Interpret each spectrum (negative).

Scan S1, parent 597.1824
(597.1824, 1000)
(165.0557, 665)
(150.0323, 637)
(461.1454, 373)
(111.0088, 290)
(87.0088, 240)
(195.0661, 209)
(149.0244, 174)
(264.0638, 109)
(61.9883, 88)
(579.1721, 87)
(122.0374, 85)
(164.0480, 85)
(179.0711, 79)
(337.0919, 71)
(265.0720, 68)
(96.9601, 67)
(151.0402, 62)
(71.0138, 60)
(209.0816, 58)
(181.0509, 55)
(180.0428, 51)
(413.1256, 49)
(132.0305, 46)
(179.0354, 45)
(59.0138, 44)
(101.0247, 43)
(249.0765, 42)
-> Ion formula C27H33O15-; adduct and structure open. Estimated probability 0.95. Energy setting: 27.5.
Peak formulas, by exact mass: 59.0138: C2H3O2- | 71.0138: C3H3O2- | 87.0088: C3H3O3- | 101.0247: C4H5O3- | 111.0088: C5H3O3- | 122.0374: C7H6O2-• | 149.0244: C8H5O3- | 150.0323: C8H6O3-• | 151.0402: C8H7O3- | 164.0480: C9H8O3-• | 165.0557: C9H9O3- | 179.0354: C9H7O4- | 179.0711: C10H11O3- | 181.0509: C9H9O4- | 195.0661: C10H11O4- | 209.0816: C11H13O4- | 264.0638: C13H12O6-• | 265.0720: C13H13O6- | 413.1256: C22H21O8- | 461.1454: C23H25O10- | 579.1721: C27H31O14- loss of H2O | 597.1824: C27H33O15- precursor

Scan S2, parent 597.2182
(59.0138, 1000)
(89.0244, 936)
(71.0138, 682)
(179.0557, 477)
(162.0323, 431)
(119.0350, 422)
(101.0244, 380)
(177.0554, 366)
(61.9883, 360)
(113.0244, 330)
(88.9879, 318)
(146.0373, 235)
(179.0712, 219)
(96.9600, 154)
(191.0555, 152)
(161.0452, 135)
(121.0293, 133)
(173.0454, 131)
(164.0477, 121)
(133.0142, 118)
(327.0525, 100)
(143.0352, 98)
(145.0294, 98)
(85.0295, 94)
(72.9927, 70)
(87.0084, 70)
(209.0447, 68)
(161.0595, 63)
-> Ion formula C28H37O14-; adduct and structure open. Estimated probability 0.99. Energy setting: 27.5.
Peak formulas, by exact mass: 59.0138: C2H3O2- | 71.0138: C3H3O2- | 72.9927: C2HO3- | 85.0295: C4H5O2- | 87.0084: C3H3O3- | 88.9879: C2HO4- | 89.0244: C3H5O3- | 101.0244: C4H5O3- | 113.0244: C5H5O3- | 119.0350: C4H7O4- | 121.0293: C7H5O2- | 133.0142: C4H5O5- | 143.0352: C6H7O4- | 145.0294: C9H5O2- | 146.0373: C9H6O2-• | 161.0452: C6H9O5- | 162.0323: C9H6O3-• | 164.0477: C9H8O3-• | 173.0454: C7H9O5- | 177.0554: C10H9O3- | 179.0557: C6H11O6- | 179.0712: C10H11O3- | 327.0525: C17H11O7-

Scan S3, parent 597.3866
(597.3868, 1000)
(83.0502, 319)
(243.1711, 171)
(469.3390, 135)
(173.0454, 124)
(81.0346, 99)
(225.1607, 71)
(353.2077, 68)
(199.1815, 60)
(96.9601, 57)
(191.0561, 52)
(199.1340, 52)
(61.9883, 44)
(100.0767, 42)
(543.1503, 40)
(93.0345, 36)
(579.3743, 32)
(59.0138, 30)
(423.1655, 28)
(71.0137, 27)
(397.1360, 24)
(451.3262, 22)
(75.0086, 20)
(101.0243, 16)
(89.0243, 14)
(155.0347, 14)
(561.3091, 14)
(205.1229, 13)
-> Ion formula C30H53N4O8-; adduct and structure open. Class: Fatty Acyls. Estimated probability 1.00. Energy setting: 27.5.
Peak formulas, by exact mass: 59.0138: C2H3O2- | 71.0137: C3H3O2- | 75.0086: C2H3O3- | 81.0346: C5H5O- | 83.0502: C5H7O- | 89.0243: C3H5O3- | 93.0345: C6H5O- | 100.0767: C5H10NO- | 101.0243: C4H5O3- | 155.0347: C7H7O4- | 173.0454: C7H9O5- | 191.0561: C7H11O6- | 199.1340: C11H19O3- | 199.1815: C11H23N2O- | 225.1607: C12H21N2O2- | 597.3868: C30H53N4O8- precursor

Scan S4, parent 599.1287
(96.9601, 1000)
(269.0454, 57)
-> Unassigned. Energy setting: 27.5.

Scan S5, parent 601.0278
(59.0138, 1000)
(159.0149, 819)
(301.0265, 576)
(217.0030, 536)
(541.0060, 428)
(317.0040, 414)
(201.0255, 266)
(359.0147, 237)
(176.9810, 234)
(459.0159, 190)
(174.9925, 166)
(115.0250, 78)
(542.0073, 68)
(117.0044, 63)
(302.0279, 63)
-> No confident match or formula. Energy setting: 27.5.

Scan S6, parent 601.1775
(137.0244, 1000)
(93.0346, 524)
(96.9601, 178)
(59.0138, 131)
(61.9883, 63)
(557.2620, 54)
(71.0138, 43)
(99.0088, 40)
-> Ion formula C26H33O16-; adduct and structure open. Estimated probability 0.94. Energy setting: 27.5.
Peak formulas, by exact mass: 59.0138: C2H3O2- | 71.0138: C3H3O2- | 93.0346: C6H5O- | 99.0088: C4H3O3- | 137.0244: C7H5O3-

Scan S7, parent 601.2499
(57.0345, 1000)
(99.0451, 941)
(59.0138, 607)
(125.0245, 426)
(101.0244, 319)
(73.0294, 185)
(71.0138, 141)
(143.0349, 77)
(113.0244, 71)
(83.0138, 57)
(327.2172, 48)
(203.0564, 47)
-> Ion C28H41O14-, likely [M-H]- of C28H42O14; structure open. Estimated probability 0.97. Energy setting: 27.5.
Peak formulas, by exact mass: 57.0345: C3H5O- | 59.0138: C2H3O2- | 71.0138: C3H3O2- | 73.0294: C3H5O2- | 83.0138: C4H3O2- | 99.0451: C5H7O2- | 101.0244: C4H5O3- | 113.0244: C5H5O3- | 125.0245: C6H5O3- | 143.0349: C6H7O4- | 203.0564: C8H11O6-

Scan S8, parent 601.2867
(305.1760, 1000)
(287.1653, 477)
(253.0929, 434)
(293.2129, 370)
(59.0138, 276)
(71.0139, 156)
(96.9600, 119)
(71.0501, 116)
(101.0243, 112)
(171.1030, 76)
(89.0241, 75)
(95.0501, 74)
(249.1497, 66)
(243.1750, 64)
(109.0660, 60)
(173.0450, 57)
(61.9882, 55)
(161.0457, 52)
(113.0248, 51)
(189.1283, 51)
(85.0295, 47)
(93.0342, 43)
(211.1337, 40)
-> Ion formula C29H45O13-; adduct and structure open. Estimated probability 0.95. Energy setting: 27.5.
Peak formulas, by exact mass: 59.0138: C2H3O2- | 71.0139: C3H3O2- | 71.0501: C4H7O- | 85.0295: C4H5O2- | 89.0241: C3H5O3- | 93.0342: C6H5O- | 95.0501: C6H7O- | 101.0243: C4H5O3- | 109.0660: C7H9O- | 113.0248: C5H5O3- | 161.0457: C6H9O5- | 171.1030: C9H15O3- | 189.1283: C13H17O- | 211.1337: C12H19O3- | 249.1497: C15H21O3- | 253.0929: C9H17O8- | 287.1653: C18H23O3- | 293.2129: C18H29O3- | 305.1760: C18H25O4-

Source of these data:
Source given for the study: Broussonetia papyrifera
Instrument: Q Exactive
Dataset: Reference metabolome of Broussonetia papyrifera, several tissues, redundant spectra removed
